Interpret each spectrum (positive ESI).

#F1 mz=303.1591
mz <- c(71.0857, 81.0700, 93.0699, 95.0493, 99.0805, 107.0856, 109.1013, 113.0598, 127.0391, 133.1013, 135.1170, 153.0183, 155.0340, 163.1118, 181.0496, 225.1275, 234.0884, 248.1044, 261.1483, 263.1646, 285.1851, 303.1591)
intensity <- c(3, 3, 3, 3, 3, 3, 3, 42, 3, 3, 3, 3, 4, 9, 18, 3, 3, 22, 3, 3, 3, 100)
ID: Ion formula C18H23O4+; adduct and structure open. Confidence 0.98. Retention 8.5 min.
Peak assignments: 303.1591: precursor; 261.1483: C16H21O3+ (loss of C2H2O); 248.1044: C14H16O4+•; 225.1275: C16H17O+ (loss of C2H6O3); 181.0496: C9H9O4+ (loss of C9H14); 163.1118: C11H15O+ (loss of C7H8O3); 155.0340: C7H7O4+ (loss of C11H16); 153.0183: C7H5O4+ (loss of C11H18); 135.1170: C10H15+ (loss of C8H8O4); 133.1013: C10H13+ (loss of C8H10O4); 127.0391: C6H7O3+ (loss of C12H16O); 113.0598: C6H9O2+ (loss of C12H14O2); 109.1013: C8H13+ (loss of C10H10O4); 107.0856: C8H11+ (loss of C10H12O4); 99.0805: C6H11O+; 95.0493: C6H7O+; 93.0699: C7H9+; 81.0700: C6H9+; 71.0857: C5H11+

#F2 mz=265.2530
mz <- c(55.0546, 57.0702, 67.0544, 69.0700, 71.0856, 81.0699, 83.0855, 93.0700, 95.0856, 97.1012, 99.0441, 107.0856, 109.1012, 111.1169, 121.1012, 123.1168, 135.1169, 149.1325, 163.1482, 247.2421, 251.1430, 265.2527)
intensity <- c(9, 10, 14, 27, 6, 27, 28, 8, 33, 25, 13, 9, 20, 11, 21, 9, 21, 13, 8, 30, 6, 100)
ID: Ion formula C18H33O+; adduct and structure open. Confidence 1.00. Retention 8.5 min.
Peak assignments: 265.2527: precursor; 247.2421: C18H31+ (loss of H2O); 163.1482: C12H19+ (loss of C6H14O); 149.1325: C11H17+ (loss of C7H16O); 135.1169: C10H15+ (loss of C8H18O); 123.1168: C9H15+ (loss of C9H18O); 111.1169: C8H15+ (loss of C10H18O); 109.1012: C8H13+ (loss of C10H20O); 107.0856: C8H11+ (loss of C10H22O); 97.1012: C7H13+ (loss of C11H20O); 95.0856: C7H11+ (loss of C11H22O); 93.0700: C7H9+ (loss of C11H24O); 83.0855: C6H11+ (loss of C12H22O); 81.0699: C6H9+ (loss of C12H24O); 71.0856: C5H11+ (loss of C13H22O); 69.0700: C5H9+ (loss of C13H24O); 67.0544: C5H7+ (loss of C13H26O); 57.0702: C4H9+; 55.0546: C4H7+

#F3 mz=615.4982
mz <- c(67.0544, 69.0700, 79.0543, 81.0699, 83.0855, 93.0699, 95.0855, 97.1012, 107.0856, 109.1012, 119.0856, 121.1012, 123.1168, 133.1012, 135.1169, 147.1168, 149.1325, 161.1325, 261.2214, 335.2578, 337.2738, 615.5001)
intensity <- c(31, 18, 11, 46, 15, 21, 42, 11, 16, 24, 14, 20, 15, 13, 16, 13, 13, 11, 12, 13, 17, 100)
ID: Ion formula C39H67O5+; adduct and structure open. Confidence 0.99. Retention 8.4 min.
Peak assignments: 615.5001: precursor; 337.2738: C21H37O3+; 335.2578: C21H35O3+; 261.2214: C18H29O+; 161.1325: C12H17+; 149.1325: C11H17+; 147.1168: C11H15+; 135.1169: C10H15+; 133.1012: C10H13+; 123.1168: C9H15+; 119.0856: C9H11+; 109.1012: C8H13+; 107.0856: C8H11+; 97.1012: C7H13+; 95.0855: C7H11+; 93.0699: C7H9+; 83.0855: C6H11+; 81.0699: C6H9+; 79.0543: C6H7+; 69.0700: C5H9+; 67.0544: C5H7+

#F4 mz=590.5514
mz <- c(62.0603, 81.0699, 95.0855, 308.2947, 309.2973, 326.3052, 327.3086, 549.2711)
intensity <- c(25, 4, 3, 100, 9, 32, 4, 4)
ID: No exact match. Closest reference: Cer 36:2;O2 ([M+H-H2O]+ 546.5245), shifted by +44.0262 (+C2H4O). Ion formula C38H72NO3+. The formula is firmer than the structure. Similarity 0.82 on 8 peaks. Retention 8.6 min.
Peak assignments: 326.3052: C20H40NO2+; 308.2947: C20H38NO+; 95.0855: C7H11+; 81.0699: C6H9+

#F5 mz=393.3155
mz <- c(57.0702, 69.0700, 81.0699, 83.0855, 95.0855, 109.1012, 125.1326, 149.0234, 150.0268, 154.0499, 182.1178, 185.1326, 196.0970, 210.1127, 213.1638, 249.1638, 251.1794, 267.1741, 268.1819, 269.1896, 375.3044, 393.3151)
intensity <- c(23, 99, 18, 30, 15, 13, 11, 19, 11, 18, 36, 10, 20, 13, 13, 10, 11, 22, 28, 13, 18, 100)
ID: Ion formula C28H41O+; adduct and structure open. Confidence 0.96. Retention 8.4 min.
Peak assignments: 393.3151: precursor; 375.3044: C28H39+ (loss of H2O); 269.1896: C19H25O+ (loss of C9H16); 268.1819: C19H24O+•; 267.1741: C19H23O+ (loss of C9H18); 251.1794: C19H23+ (loss of C9H18O); 249.1638: C19H21+ (loss of C9H20O); 213.1638: C16H21+ (loss of C12H20O); 185.1326: C14H17+; 125.1326: C9H17+; 109.1012: C8H13+; 95.0855: C7H11+; 83.0855: C6H11+; 81.0699: C6H9+; 69.0700: C5H9+; 57.0702: C4H9+

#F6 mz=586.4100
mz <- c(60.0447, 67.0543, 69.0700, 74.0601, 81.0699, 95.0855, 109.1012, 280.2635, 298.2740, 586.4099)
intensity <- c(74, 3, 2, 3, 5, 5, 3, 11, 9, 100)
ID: Ion formula C35H56NO6+; adduct and structure open. Confidence 0.93. Retention 8.4 min.
Peak assignments: 586.4099: precursor; 298.2740: C18H36NO2+; 280.2635: C18H34NO+; 95.0855: C7H11+; 81.0699: C6H9+; 67.0543: C5H7+; 60.0447: C2H6NO+

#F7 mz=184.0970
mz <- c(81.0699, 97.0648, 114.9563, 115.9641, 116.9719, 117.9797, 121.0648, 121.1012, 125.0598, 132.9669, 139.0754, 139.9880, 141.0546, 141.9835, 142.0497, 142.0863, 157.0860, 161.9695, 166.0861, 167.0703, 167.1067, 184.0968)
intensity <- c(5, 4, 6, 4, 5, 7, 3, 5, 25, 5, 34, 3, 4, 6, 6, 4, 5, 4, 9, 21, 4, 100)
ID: Ion formula C9H14NO3+; adduct and structure open. Confidence 0.99. Retention 8.5 min.
Peak assignments: 184.0968: precursor; 167.0703: C9H11O3+ (loss of NH3); 166.0861: C9H12NO2+ (loss of H2O); 157.0860: C8H13O3+ (loss of HCN); 142.0863: C7H12NO2+ (loss of C2H2O); 142.0497: C6H8NO3+ (loss of C3H6); 141.0546: C7H9O3+ (loss of C2H5N); 139.0754: C8H11O2+ (loss of CH3NO); 125.0598: C7H9O2+ (loss of C2H5NO); 121.0648: C8H9O+ (loss of CH5NO2); 97.0648: C6H9O+ (loss of C3H5NO2); 81.0699: C6H9+ (loss of C3H5NO3)

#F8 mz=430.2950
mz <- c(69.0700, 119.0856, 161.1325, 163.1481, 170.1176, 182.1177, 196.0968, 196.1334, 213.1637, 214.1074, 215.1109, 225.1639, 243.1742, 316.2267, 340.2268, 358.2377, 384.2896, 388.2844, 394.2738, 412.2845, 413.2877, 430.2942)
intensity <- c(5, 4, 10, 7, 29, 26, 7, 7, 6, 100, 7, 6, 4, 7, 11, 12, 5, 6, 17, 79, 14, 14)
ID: [M+H]+ of C26H39NO4; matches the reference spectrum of CCC(C)c1c(O)c(C(=O)C2C3C(C)CC(C)CC3C=CC2C2(C)OC2C)c(O)n1C. Retention 8.6 min.
Peak assignments: 430.2942: precursor; 412.2845: C26H38NO3+ (loss of H2O); 394.2738: C26H36NO2+ (loss of 2 H2O); 388.2844: C24H38NO3+ (loss of C2H2O); 384.2896: C25H38NO2+ (loss of CH2O2); 358.2377: C22H32NO3+ (piece *C1C=CC2CC(C)CC(C)C2C1C(=O)c1c(O)c(C(C)CC)n(C)c1O); 340.2268: C22H30NO2+ (loss of C4H10O2); 316.2267: C20H30NO2+ (loss of C6H10O2); 243.1742: C17H23O+ (loss of C9H17NO3); 225.1639: C17H21+; 214.1074: C10H16NO4+; 213.1637: C16H21+; 196.1334: C11H18NO2+; 196.0968: C10H14NO3+ (piece *C(=O)c1c(O)c(C(C)CC)n(C)c1O); 182.1177: C10H16NO2+; 170.1176: C9H16NO2+ (piece *c1c(O)c(C(C)CC)n(C)c1O); 163.1481: C12H19+; 161.1325: C12H17+; 119.0856: C9H11+; 69.0700: C5H9+

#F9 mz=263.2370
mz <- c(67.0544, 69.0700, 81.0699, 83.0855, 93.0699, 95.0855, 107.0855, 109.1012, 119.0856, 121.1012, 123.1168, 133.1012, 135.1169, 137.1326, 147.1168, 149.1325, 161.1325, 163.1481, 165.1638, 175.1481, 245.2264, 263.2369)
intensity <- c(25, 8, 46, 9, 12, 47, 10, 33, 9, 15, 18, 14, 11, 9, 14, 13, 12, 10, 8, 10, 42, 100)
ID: Ion formula C18H31O+; adduct and structure open. Confidence 1.00. Retention 8.4 min.
Peak assignments: 263.2369: precursor; 245.2264: C18H29+ (loss of H2O); 175.1481: C13H19+ (loss of C5H12O); 165.1638: C12H21+ (loss of C6H10O); 163.1481: C12H19+ (loss of C6H12O); 161.1325: C12H17+ (loss of C6H14O); 149.1325: C11H17+ (loss of C7H14O); 147.1168: C11H15+ (loss of C7H16O); 137.1326: C10H17+ (loss of C8H14O); 135.1169: C10H15+ (loss of C8H16O); 133.1012: C10H13+ (loss of C8H18O); 123.1168: C9H15+ (loss of C9H16O); 119.0856: C9H11+ (loss of C9H20O); 109.1012: C8H13+ (loss of C10H18O); 107.0855: C8H11+ (loss of C10H20O); 95.0855: C7H11+ (loss of C11H20O); 93.0699: C7H9+ (loss of C11H22O); 83.0855: C6H11+ (loss of C12H20O); 81.0699: C6H9+ (loss of C12H22O); 69.0700: C5H9+ (loss of C13H22O); 67.0544: C5H7+ (loss of C13H24O)

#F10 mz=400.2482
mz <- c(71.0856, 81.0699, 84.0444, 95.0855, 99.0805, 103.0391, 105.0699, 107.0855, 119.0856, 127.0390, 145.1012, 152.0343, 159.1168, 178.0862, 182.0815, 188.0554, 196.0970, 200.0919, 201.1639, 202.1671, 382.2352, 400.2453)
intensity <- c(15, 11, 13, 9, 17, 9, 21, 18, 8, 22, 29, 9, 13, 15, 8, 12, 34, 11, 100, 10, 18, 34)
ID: [M+H]+ of C24H33NO4. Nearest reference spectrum Altersetin, CC=CC=CC1C=CC2CC(C)CCC2C1(C)C(O)=C1C(=O)C(C(C)O)N=C1O; the fit is partial, so an isomer is as likely. Alternative with the same formula: CC=CC=CC1C=CC2CC(C)CCC2C1(C)C(=O)c1c(O)[nH]c(C(C)O)c1O. Retention 8.5 min.
Peak assignments: 400.2453: precursor; 201.1639: C15H21+ (loss of C9H13NO4); 196.0970: C10H14NO3+; 182.0815: C9H12NO3+; 178.0862: C10H12NO2+; 159.1168: C12H15+; 152.0343: C7H6NO3+; 145.1012: C11H13+; 119.0856: C9H11+; 107.0855: C8H11+; 105.0699: C8H9+; 95.0855: C7H11+; 84.0444: C4H6NO+; 81.0699: C6H9+

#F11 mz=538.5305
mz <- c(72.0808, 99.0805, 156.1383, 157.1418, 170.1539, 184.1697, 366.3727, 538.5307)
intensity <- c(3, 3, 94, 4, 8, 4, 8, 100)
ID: C33H68N3O2+; most likely C33H67N3O2 as [M+H]+. No structure assigned. Confidence 0.86. Retention 8.6 min.
Peak assignments: 538.5307: precursor; 366.3727: C24H48NO+ (loss of C9H20N2O); 184.1697: C11H22NO+; 170.1539: C10H20NO+; 156.1383: C9H18NO+

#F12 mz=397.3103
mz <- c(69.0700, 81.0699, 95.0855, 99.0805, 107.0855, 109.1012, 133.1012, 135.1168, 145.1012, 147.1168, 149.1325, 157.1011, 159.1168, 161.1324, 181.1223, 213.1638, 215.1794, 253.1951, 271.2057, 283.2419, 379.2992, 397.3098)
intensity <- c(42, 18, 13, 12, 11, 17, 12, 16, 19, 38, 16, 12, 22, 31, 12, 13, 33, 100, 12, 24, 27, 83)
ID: Ion formula C27H41O2+; adduct and structure open. Confidence 1.00. Retention 8.4 min.
Peak assignments: 397.3098: precursor; 379.2992: C27H39O+ (loss of H2O); 283.2419: C21H31+ (loss of C6H10O2); 271.2057: C19H27O+ (loss of C8H14O); 253.1951: C19H25+ (loss of C8H16O2); 215.1794: C16H23+ (loss of C11H18O2); 213.1638: C16H21+ (loss of C11H20O2); 181.1223: C11H17O2+; 161.1324: C12H17+; 159.1168: C12H15+; 157.1011: C12H13+; 149.1325: C11H17+; 147.1168: C11H15+; 145.1012: C11H13+; 135.1168: C10H15+; 133.1012: C10H13+; 109.1012: C8H13+; 107.0855: C8H11+; 99.0805: C6H11O+; 95.0855: C7H11+; 81.0699: C6H9+; 69.0700: C5H9+

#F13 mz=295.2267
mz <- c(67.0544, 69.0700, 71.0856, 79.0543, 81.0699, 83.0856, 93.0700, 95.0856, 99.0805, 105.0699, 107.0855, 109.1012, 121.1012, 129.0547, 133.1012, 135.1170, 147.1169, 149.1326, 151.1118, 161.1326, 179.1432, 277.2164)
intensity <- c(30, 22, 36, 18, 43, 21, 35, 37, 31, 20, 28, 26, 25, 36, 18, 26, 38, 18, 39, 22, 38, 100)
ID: C18H31O3+; most likely C18H30O3 as [M+H]+. No structure assigned. Confidence 0.99. Retention 8.5 min.
Peak assignments: 277.2164: C18H29O2+ (loss of H2O); 179.1432: C12H19O+ (loss of C6H12O2); 161.1326: C12H17+ (loss of C6H14O3); 151.1118: C10H15O+ (loss of C8H16O2); 149.1326: C11H17+ (loss of C7H14O3); 147.1169: C11H15+ (loss of C7H16O3); 135.1170: C10H15+ (loss of C8H16O3); 133.1012: C10H13+ (loss of C8H18O3); 129.0547: C6H9O3+ (loss of C12H22); 109.1012: C8H13+ (loss of C10H18O3); 107.0855: C8H11+ (loss of C10H20O3); 105.0699: C8H9+ (loss of C10H22O3); 99.0805: C6H11O+ (loss of C12H20O2); 95.0856: C7H11+; 93.0700: C7H9+; 83.0856: C6H11+; 81.0699: C6H9+; 79.0543: C6H7+; 71.0856: C5H11+; 69.0700: C5H9+; 67.0544: C5H7+

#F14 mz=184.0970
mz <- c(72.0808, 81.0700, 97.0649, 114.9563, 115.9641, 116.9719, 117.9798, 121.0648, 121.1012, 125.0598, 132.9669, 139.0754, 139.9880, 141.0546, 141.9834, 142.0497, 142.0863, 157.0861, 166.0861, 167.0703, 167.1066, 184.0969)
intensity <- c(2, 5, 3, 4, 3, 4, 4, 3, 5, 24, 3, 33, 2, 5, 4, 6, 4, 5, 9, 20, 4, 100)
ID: Ion formula C9H14NO3+; adduct and structure open. Confidence 0.99. Retention 8.7 min.
Peak assignments: 184.0969: precursor; 167.0703: C9H11O3+ (loss of NH3); 166.0861: C9H12NO2+ (loss of H2O); 157.0861: C8H13O3+ (loss of HCN); 142.0863: C7H12NO2+ (loss of C2H2O); 142.0497: C6H8NO3+ (loss of C3H6); 141.0546: C7H9O3+ (loss of C2H5N); 139.0754: C8H11O2+ (loss of CH3NO); 125.0598: C7H9O2+ (loss of C2H5NO); 121.0648: C8H9O+ (loss of CH5NO2); 97.0649: C6H9O+ (loss of C3H5NO2); 81.0700: C6H9+ (loss of C3H5NO3); 72.0808: C4H10N+ (loss of C5H4O3)

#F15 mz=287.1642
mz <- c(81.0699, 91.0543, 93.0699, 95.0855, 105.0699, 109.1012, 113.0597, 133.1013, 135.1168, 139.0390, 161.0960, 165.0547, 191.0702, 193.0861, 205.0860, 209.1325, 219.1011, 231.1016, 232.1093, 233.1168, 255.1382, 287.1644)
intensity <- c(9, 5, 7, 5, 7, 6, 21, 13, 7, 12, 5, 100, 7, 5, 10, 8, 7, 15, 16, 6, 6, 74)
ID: Ion formula C18H23O3+; adduct and structure open. Confidence 0.99. Retention 8.5 min.
Peak assignments: 287.1644: precursor; 255.1382: C17H19O2+ (loss of CH4O); 233.1168: C14H17O3+ (loss of C4H6); 232.1093: C14H16O3+•; 231.1016: C14H15O3+ (loss of C4H8); 219.1011: C13H15O3+ (loss of C5H8); 209.1325: C16H17+ (loss of C2H6O3); 205.0860: C12H13O3+ (loss of C6H10); 193.0861: C11H13O3+ (loss of C7H10); 191.0702: C11H11O3+ (loss of C7H12); 165.0547: C9H9O3+ (loss of C9H14); 161.0960: C11H13O+ (loss of C7H10O2); 139.0390: C7H7O3+ (loss of C11H16); 135.1168: C10H15+ (loss of C8H8O3); 133.1013: C10H13+ (loss of C8H10O3); 113.0597: C6H9O2+ (loss of C12H14O); 109.1012: C8H13+ (loss of C10H10O3); 105.0699: C8H9+ (loss of C10H14O3); 95.0855: C7H11+ (loss of C11H12O3); 93.0699: C7H9+ (loss of C11H14O3); 91.0543: C7H7+ (loss of C11H16O3); 81.0699: C6H9+

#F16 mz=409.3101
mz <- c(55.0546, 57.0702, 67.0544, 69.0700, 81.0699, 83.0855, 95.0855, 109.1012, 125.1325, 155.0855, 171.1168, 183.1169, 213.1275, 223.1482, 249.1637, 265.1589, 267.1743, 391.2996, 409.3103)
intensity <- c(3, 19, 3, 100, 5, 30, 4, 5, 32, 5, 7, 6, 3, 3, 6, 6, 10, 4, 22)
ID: Ion formula C28H41O2+; adduct and structure open. Confidence 0.97. Retention 8.5 min.
Peak assignments: 409.3103: precursor; 267.1743: C19H23O+ (loss of C9H18O); 265.1589: C19H21O+ (loss of C9H20O); 249.1637: C19H21+ (loss of C9H20O2); 183.1169: C14H15+; 171.1168: C13H15+; 155.0855: C12H11+; 125.1325: C9H17+; 109.1012: C8H13+; 83.0855: C6H11+; 81.0699: C6H9+; 69.0700: C5H9+; 57.0702: C4H9+
Structure candidates for C28H40O2 [M+H]+, most likely first: Tricholimbrin C, Cc1c2c(cc3c1CCC1(C)C3C(=O)CC1C(C)C=CC(C)C(C)C)CCC(O)C2: 0.08; Citreoanthrasteroide A, Cc1c2c(cc3c1C(=O)CC1(C)C3CCC1C(C)C=CC(C)C(C)C)CCC(O)C2: 0.03; none of these: 0.89

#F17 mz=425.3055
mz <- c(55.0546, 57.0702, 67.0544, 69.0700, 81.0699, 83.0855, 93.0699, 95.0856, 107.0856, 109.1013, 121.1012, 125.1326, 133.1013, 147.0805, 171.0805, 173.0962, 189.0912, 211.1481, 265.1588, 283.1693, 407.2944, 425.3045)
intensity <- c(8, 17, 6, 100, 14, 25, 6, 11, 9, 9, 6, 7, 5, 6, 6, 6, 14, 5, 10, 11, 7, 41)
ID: Ion formula C28H41O3+; adduct and structure open. Confidence 0.99. Retention 8.4 min.
Peak assignments: 425.3045: precursor; 407.2944: C28H39O2+ (loss of H2O); 283.1693: C19H23O2+ (loss of C9H18O); 265.1588: C19H21O+ (loss of C9H20O2); 211.1481: C16H19+; 189.0912: C12H13O2+; 173.0962: C12H13O+; 171.0805: C12H11O+; 147.0805: C10H11O+; 133.1013: C10H13+; 125.1326: C9H17+; 109.1013: C8H13+; 107.0856: C8H11+; 95.0856: C7H11+; 93.0699: C7H9+; 83.0855: C6H11+; 81.0699: C6H9+; 69.0700: C5H9+; 67.0544: C5H7+; 57.0702: C4H9+; 55.0546: C4H7+

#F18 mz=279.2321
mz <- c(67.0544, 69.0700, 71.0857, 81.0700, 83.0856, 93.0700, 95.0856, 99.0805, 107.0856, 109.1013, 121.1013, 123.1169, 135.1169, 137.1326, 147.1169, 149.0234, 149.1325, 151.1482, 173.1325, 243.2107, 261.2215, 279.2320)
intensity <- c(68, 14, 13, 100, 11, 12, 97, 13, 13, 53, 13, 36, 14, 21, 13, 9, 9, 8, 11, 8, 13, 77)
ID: Ion formula C18H31O2+; adduct and structure open. Confidence 1.00. Retention 8.4 min.
Peak assignments: 279.2320: precursor; 261.2215: C18H29O+ (loss of H2O); 243.2107: C18H27+ (loss of 2 H2O); 151.1482: C11H19+ (loss of C7H12O2); 149.1325: C11H17+ (loss of C7H14O2); 147.1169: C11H15+ (loss of C7H16O2); 137.1326: C10H17+ (loss of C8H14O2); 135.1169: C10H15+ (loss of C8H16O2); 123.1169: C9H15+ (loss of C9H16O2); 109.1013: C8H13+ (loss of C10H18O2); 107.0856: C8H11+ (loss of C10H20O2); 99.0805: C6H11O+ (loss of C12H20O); 95.0856: C7H11+ (loss of C11H20O2); 93.0700: C7H9+ (loss of C11H22O2); 83.0856: C6H11+ (loss of C12H20O2); 81.0700: C6H9+ (loss of C12H22O2); 71.0857: C5H11+; 69.0700: C5H9+; 67.0544: C5H7+

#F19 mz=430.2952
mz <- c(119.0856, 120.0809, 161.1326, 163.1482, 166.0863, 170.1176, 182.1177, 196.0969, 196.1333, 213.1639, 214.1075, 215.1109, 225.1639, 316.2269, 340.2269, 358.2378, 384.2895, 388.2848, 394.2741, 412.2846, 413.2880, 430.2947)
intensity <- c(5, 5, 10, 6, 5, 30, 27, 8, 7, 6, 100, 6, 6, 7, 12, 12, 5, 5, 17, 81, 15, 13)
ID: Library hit: CCC(C)c1c(O)c(C(=O)C2C3C(C)CC(C)CC3C=CC2C2(C)OC2C)c(O)n1C; C26H39NO4; [M+H]+. Retention 8.5 min.
Peak assignments: 430.2947: precursor; 412.2846: C26H38NO3+ (loss of H2O); 394.2741: C26H36NO2+ (loss of 2 H2O); 388.2848: C24H38NO3+ (loss of C2H2O); 384.2895: C25H38NO2+ (loss of CH2O2); 358.2378: C22H32NO3+ (piece *C1C=CC2CC(C)CC(C)C2C1C(=O)c1c(O)c(C(C)CC)n(C)c1O); 340.2269: C22H30NO2+ (loss of C4H10O2); 316.2269: C20H30NO2+ (loss of C6H10O2); 225.1639: C17H21+; 214.1075: C10H16NO4+; 213.1639: C16H21+; 196.1333: C11H18NO2+; 196.0969: C10H14NO3+ (piece *C(=O)c1c(O)c(C(C)CC)n(C)c1O); 182.1177: C10H16NO2+; 170.1176: C9H16NO2+ (piece *c1c(O)c(C(C)CC)n(C)c1O); 163.1482: C12H19+; 161.1326: C12H17+; 119.0856: C9H11+

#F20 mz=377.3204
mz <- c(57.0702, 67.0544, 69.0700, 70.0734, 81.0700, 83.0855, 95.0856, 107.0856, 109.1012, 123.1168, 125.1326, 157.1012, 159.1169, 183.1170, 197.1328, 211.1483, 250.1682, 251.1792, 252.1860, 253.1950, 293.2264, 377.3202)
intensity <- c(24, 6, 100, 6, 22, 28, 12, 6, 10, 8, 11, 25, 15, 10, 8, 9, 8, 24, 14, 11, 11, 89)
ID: Ion formula C28H41+; adduct and structure open. Class: Steroids and steroid derivatives. Confidence 1.00. Retention 8.6 min.
Peak assignments: 377.3202: precursor; 293.2264: C22H29+ (loss of C6H12); 253.1950: C19H25+ (loss of C9H16); 251.1792: C19H23+ (loss of C9H18); 211.1483: C16H19+ (loss of C12H22); 197.1328: C15H17+ (loss of C13H24); 183.1170: C14H15+ (loss of C14H26); 159.1169: C12H15+; 157.1012: C12H13+; 125.1326: C9H17+; 123.1168: C9H15+; 109.1012: C8H13+; 107.0856: C8H11+; 95.0856: C7H11+; 83.0855: C6H11+; 81.0700: C6H9+; 69.0700: C5H9+; 67.0544: C5H7+; 57.0702: C4H9+

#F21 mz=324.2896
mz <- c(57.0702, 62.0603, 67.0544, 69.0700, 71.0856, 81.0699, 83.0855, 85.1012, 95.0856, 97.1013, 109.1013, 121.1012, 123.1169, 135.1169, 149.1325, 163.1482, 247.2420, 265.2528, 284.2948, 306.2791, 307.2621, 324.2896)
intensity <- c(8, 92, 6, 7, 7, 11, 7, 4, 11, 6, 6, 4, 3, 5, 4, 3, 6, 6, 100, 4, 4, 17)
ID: N-acylethanolamine; NAE 18:2; C20H37NO2; [M+H]+. Retention 8.6 min.
Peak assignments: 324.2896: precursor; 265.2528: C18H33O+ (loss of C2H5NO); 247.2420: C18H31+ (loss of C2H7NO2); 135.1169: C10H15+ (loss of C10H23NO2); 109.1013: C8H13+; 97.1013: C7H13+; 95.0856: C7H11+; 85.1012: C6H13+; 83.0855: C6H11+; 81.0699: C6H9+; 71.0856: C5H11+; 69.0700: C5H9+; 67.0544: C5H7+; 62.0603: C2H8NO+; 57.0702: C4H9+

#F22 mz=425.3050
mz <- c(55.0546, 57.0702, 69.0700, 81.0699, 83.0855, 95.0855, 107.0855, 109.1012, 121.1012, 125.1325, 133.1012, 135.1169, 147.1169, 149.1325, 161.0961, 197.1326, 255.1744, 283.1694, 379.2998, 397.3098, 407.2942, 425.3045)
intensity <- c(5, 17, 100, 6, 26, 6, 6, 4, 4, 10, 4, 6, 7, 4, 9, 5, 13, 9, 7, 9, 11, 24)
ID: Ion formula C28H41O3+; adduct and structure open. Confidence 0.99. Retention 8.6 min.
Peak assignments: 425.3045: precursor; 407.2942: C28H39O2+ (loss of H2O); 397.3098: C27H41O2+ (loss of CO); 379.2998: C27H39O+ (loss of CH2O2); 283.1694: C19H23O2+ (loss of C9H18O); 255.1744: C18H23O+ (loss of C10H18O2); 197.1326: C15H17+; 161.0961: C11H13O+; 149.1325: C11H17+; 147.1169: C11H15+; 135.1169: C10H15+; 133.1012: C10H13+; 125.1325: C9H17+; 109.1012: C8H13+; 107.0855: C8H11+; 95.0855: C7H11+; 83.0855: C6H11+; 81.0699: C6H9+; 69.0700: C5H9+; 57.0702: C4H9+; 55.0546: C4H7+

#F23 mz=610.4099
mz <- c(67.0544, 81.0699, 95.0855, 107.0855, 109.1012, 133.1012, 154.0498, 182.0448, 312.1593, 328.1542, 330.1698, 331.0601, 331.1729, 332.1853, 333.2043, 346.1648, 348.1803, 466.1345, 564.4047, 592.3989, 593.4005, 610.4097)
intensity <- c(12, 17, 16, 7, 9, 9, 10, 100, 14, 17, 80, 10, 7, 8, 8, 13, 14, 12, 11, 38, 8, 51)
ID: Tentative composition C37H56NO6+. Confidence 0.80. Retention 8.6 min.
Peak assignments: 610.4097: precursor; 592.3989: C37H54NO5+ (loss of H2O); 564.4047: C36H54NO4+ (loss of CH2O2); 348.1803: C19H26NO5+; 346.1648: C19H24NO5+; 332.1853: C19H26NO4+; 330.1698: C19H24NO4+; 328.1542: C19H22NO4+; 312.1593: C19H22NO3+; 182.0448: C8H8NO4+; 154.0498: C7H8NO3+; 133.1012: C10H13+; 109.1012: C8H13+; 107.0855: C8H11+; 95.0855: C7H11+; 81.0699: C6H9+; 67.0544: C5H7+

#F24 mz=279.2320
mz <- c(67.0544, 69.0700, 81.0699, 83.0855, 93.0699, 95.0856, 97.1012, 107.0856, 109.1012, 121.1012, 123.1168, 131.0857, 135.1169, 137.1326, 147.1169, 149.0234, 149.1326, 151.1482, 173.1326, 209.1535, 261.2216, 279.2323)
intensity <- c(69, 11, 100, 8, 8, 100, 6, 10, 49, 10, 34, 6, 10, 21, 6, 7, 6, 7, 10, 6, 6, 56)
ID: Ion formula C18H31O2+; adduct and structure open. Class: Fatty Acyls. Confidence 1.00. Retention 8.5 min.
Peak assignments: 279.2323: precursor; 261.2216: C18H29O+ (loss of H2O); 209.1535: C13H21O2+ (loss of C5H10); 151.1482: C11H19+ (loss of C7H12O2); 149.1326: C11H17+ (loss of C7H14O2); 147.1169: C11H15+ (loss of C7H16O2); 137.1326: C10H17+ (loss of C8H14O2); 135.1169: C10H15+ (loss of C8H16O2); 131.0857: C10H11+ (loss of C8H20O2); 123.1168: C9H15+ (loss of C9H16O2); 109.1012: C8H13+ (loss of C10H18O2); 107.0856: C8H11+ (loss of C10H20O2); 97.1012: C7H13+ (loss of C11H18O2); 95.0856: C7H11+ (loss of C11H20O2); 93.0699: C7H9+ (loss of C11H22O2); 83.0855: C6H11+ (loss of C12H20O2); 81.0699: C6H9+ (loss of C12H22O2); 69.0700: C5H9+; 67.0544: C5H7+

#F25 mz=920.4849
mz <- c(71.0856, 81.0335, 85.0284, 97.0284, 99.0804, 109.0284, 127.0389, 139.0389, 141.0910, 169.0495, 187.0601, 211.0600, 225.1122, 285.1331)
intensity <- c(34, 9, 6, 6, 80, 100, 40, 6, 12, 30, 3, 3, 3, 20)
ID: C44H74NO19+; most likely C44H70O19 as [M+NH4]+. No structure assigned. Confidence 0.91. Retention 8.4 min.
Peak assignments: 285.1331: C14H21O6+; 169.0495: C8H9O4+; 141.0910: C8H13O2+; 139.0389: C7H7O3+; 127.0389: C6H7O3+; 109.0284: C6H5O2+; 99.0804: C6H11O+; 97.0284: C5H5O2+; 85.0284: C4H5O2+; 81.0335: C5H5O+; 71.0856: C5H11+

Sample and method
Organism or sample type: Alternaria
Instrument: Q Exactive
Method: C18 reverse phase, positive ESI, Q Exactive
Time: 3 weeks
Extract: ethyl acetate
Material: fungal culture extract
Title: Chemical and Genetic Fungal Diversity
MassIVE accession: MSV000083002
